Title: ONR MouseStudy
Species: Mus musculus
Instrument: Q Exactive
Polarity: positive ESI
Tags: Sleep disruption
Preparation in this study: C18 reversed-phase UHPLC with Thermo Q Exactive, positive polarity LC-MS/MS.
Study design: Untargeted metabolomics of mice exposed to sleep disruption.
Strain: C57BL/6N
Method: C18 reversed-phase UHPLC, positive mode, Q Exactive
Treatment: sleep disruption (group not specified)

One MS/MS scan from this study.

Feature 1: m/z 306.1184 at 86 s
SMALL PEAKS: 72.045 [C3H6NO+], 84.045 [C4H6NO+], 88.039 [C3H6NO2+], 110.071, 128.028, 129.102, 131.090, 144.044 [C9H6NO+ (C3H14O7 lost)], 198.113 [C10H16NO3+ (C2H4O5 lost)], 242.102 [C11H16NO5+ (CH2O2 + H2O lost)] | MID-SIZE PEAKS: 70.065 [C4H8N+], 71.013 [C3H3O2+], 72.081 [C4H10N+], 86.097 [C5H12N+], 97.028 [C5H5O2+], 114.091 [C6H12NO+ (C6H8O7 lost)], 116.071 [C5H10NO2+ (C7H10O6 lost)], 172.039 [C10H6NO2+ (C2H14O6 lost)], 190.050 [C10H8NO3+ (C2H12O5 lost)] | BIG PEAKS: 84.081 [C5H10N+], 102.091 [C5H12NO+], 130.086 [C6H12NO2+ (C6H8O6 lost)]
Call: Best ion formula, uncertain: C12H20NO8+. (p = 0.80)
